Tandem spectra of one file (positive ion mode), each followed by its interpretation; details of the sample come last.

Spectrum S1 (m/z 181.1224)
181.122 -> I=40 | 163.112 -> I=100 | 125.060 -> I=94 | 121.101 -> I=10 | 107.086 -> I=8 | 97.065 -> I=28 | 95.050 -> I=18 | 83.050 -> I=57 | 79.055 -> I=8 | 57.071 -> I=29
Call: Ion formula C11H17O2+; adduct and structure open. (p = 1.00). Collision energy 27.5.
Peaks: 57.071 C4H9+; 79.055 C6H7+; 83.050 C5H7O+ (loss of C6H10O); 95.050 C6H7O+ (loss of C5H10O); 97.065 C6H9O+ (loss of C5H8O); 107.086 C8H11+ (loss of C3H6O2); 121.101 C9H13+ (loss of C2H4O2); 125.060 C7H9O2+ (loss of C4H8); 163.112 C11H15O+ (loss of H2O); 181.122 C11H17O2+ precursor

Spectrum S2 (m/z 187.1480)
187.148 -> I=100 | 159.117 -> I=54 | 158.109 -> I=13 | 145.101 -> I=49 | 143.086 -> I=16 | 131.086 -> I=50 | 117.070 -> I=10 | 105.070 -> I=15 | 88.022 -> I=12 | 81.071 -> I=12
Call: Ion formula C14H19+; adduct and structure open. (p = 1.00). Collision energy 27.5.
Peaks: 81.071 C6H9+; 105.070 C8H9+ (loss of C6H10); 117.070 C9H9+ (loss of C5H10); 131.086 C10H11+ (loss of C4H8); 143.086 C11H11+ (loss of C3H8); 145.101 C11H13+ (loss of C3H6); 158.109 C12H14+•; 159.117 C12H15+ (loss of C2H4); 187.148 C14H19+ precursor

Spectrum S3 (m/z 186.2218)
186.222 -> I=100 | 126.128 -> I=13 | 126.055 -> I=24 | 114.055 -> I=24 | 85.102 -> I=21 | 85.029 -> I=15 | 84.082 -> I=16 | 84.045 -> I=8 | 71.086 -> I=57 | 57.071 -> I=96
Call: Ion formula C12H28N+; adduct and structure open. Likely class: Organonitrogen compounds. (p = 0.99). Collision energy 27.5.
Peaks: 57.071 C4H9+; 71.086 C5H11+; 85.102 C6H13+; 186.222 C12H28N+ precursor

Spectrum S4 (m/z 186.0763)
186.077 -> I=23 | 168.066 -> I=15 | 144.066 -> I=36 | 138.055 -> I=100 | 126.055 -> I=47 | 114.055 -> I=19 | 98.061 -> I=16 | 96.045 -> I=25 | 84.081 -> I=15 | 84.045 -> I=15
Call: Ion formula C8H12NO4+; adduct and structure open. Likely class: Organooxygen compounds. (p = 1.00). Collision energy 27.5.
Peaks: 84.045 C4H6NO+; 84.081 C5H10N+; 96.045 C5H6NO+ (loss of C3H6O3); 98.061 C5H8NO+ (loss of C3H4O3); 114.055 C5H8NO2+ (loss of C3H4O2); 126.055 C6H8NO2+ (loss of C2H4O2); 138.055 C7H8NO2+ (loss of CH4O2); 144.066 C6H10NO3+ (loss of C2H2O); 168.066 C8H10NO3+ (loss of H2O); 186.077 C8H12NO4+ precursor

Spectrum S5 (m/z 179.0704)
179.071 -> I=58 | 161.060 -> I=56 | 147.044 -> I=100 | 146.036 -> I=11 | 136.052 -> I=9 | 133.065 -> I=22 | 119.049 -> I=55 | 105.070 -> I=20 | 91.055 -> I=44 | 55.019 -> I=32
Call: Level 2: Coniferyl aldehyde | C10H10O3 | [M+H]+ | COc1cc(C=CC=O)ccc1O. Collision energy 27.5.
Peaks: 91.055 C7H7+ benzyl/tropylium; 105.070 C8H9+ (loss of C2H2O3); 119.049 C8H7O+ (loss of C2H4O2); 133.065 C9H9O+ (loss of CH2O2); 146.036 C9H6O2+•; 147.044 C9H7O2+ coumaroyl acylium; 161.060 C10H9O2+ (loss of H2O); 179.071 C10H11O3+ precursor

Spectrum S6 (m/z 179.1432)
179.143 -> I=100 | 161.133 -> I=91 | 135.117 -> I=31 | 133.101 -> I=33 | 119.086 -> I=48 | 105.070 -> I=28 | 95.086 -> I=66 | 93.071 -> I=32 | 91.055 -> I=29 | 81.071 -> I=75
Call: Ion formula C12H19O+; adduct and structure open. (p = 1.00). Collision energy 27.5.
Chance of each structure for C12H18O [M+H]+: 2-(cyclohexen-1-yl)cyclohexan-1-one, O=C1CCCCC1C1=CCCCC1 0.11; something else 0.89
Peaks: 81.071 C6H9+ (loss of C6H10O); 91.055 C7H7+ (loss of C5H12O); 93.071 C7H9+ (loss of C5H10O); 95.086 C7H11+ (loss of C5H8O); 105.070 C8H9+ (loss of C4H10O); 119.086 C9H11+ (loss of C3H8O); 133.101 C10H13+ (loss of C2H6O); 135.117 C10H15+ (loss of C2H4O); 161.133 C12H17+ (loss of H2O); 179.143 C12H19O+ precursor

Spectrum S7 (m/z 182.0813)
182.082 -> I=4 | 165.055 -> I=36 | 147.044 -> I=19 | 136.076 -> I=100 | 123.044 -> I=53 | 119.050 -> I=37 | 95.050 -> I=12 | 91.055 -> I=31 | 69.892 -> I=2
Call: Ion formula C9H12NO3+; adduct and structure open. Likely class: Carboxylic acids and derivatives. (p = 1.00). Collision energy 27.5.
Peaks: 91.055 C7H7+ (loss of C2H5NO3); 95.050 C6H7O+ (loss of C3H5NO2); 119.050 C8H7O+ (loss of CH5NO2); 123.044 C7H7O2+ (loss of C2H5NO); 136.076 C8H10NO+ (loss of CH2O2); 147.044 C9H7O2+ (loss of H2O + NH3); 165.055 C9H9O3+ (loss of NH3); 182.082 C9H12NO3+ precursor

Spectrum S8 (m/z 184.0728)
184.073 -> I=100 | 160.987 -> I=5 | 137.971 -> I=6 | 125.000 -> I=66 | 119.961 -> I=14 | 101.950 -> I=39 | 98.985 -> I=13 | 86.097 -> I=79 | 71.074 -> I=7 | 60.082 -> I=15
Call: Phosphocholine, C[N+](C)(C)CCOP(=O)([O-])O; C5H15NO4P, [M]+. No standard was run. (p = 0.97). Collision energy 27.5.
Chance of each structure for C5H14NO4P [M]+: Phosphocholine, C[N+](C)(C)CCOP(=O)([O-])O 0.97; something else 0.03
Peaks: 60.082 C3H10N+ protonated trimethylamine; 86.097 C5H12N+ (loss of H3PO4); 98.985 H4O4P+ (loss of C5H11N); 125.000 C2H6O4P+ (loss of C3H9N); 184.073 C5H15NO4P+ precursor

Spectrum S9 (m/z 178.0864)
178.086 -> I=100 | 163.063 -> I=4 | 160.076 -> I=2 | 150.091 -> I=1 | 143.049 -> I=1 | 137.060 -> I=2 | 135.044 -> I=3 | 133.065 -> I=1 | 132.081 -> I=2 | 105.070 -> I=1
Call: Ion formula C10H12NO2+; adduct and structure open. (p = 1.00). Collision energy 27.5.
Peaks: 105.070 C8H9+ (loss of C2H3NO2); 132.081 C9H10N+ (loss of CH2O2); 133.065 C9H9O+ (loss of CH3NO); 135.044 C8H7O2+ (loss of C2H5N); 137.060 C8H9O2+ (loss of C2H3N); 143.049 C10H7O+ (loss of H2O + NH3); 150.091 C9H12NO+ (loss of CO); 160.076 C10H10NO+ (loss of H2O); 163.063 C9H9NO2+•; 178.086 C10H12NO2+ precursor

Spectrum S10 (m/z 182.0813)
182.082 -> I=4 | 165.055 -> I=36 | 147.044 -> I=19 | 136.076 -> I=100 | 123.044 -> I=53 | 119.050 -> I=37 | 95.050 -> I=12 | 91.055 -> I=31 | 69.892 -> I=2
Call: Ion formula C9H12NO3+; adduct and structure open. Likely class: Carboxylic acids and derivatives. (p = 1.00). Collision energy 27.5.
Peaks: 91.055 C7H7+ (loss of C2H5NO3); 95.050 C6H7O+ (loss of C3H5NO2); 119.050 C8H7O+ (loss of CH5NO2); 123.044 C7H7O2+ (loss of C2H5NO); 136.076 C8H10NO+ (loss of CH2O2); 147.044 C9H7O2+ (loss of H2O + NH3); 165.055 C9H9O3+ (loss of NH3); 182.082 C9H12NO3+ precursor

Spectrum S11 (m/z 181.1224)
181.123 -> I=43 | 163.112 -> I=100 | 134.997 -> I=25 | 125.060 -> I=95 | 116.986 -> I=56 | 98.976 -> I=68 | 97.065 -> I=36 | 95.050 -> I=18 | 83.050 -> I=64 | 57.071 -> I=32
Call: Ion C11H17O2+, likely [M+H]+ of C11H16O2; structure open. (p = 0.96). Collision energy 27.5.
Peaks: 57.071 C4H9+; 83.050 C5H7O+ (loss of C6H10O); 95.050 C6H7O+ (loss of C5H10O); 97.065 C6H9O+ (loss of C5H8O); 125.060 C7H9O2+ (loss of C4H8); 163.112 C11H15O+ (loss of H2O); 181.123 C11H17O2+ precursor

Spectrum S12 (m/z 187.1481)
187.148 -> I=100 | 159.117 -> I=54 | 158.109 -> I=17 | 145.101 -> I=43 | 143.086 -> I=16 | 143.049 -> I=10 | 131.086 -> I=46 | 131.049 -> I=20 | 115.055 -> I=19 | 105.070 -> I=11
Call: Ion formula C14H19+; adduct and structure open. (p = 1.00). Collision energy 27.5.
Peaks: 105.070 C8H9+ (loss of C6H10); 115.055 C9H7+ (loss of C5H12); 131.086 C10H11+ (loss of C4H8); 143.086 C11H11+ (loss of C3H8); 145.101 C11H13+ (loss of C3H6); 158.109 C12H14+•; 159.117 C12H15+ (loss of C2H4); 187.148 C14H19+ precursor

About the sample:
Organism listed for the study: Bassia scoparia
Instrument: Q Exactive
Data set: Reference metabolome of Bassia scoparia, several tissues, redundant spectra removed
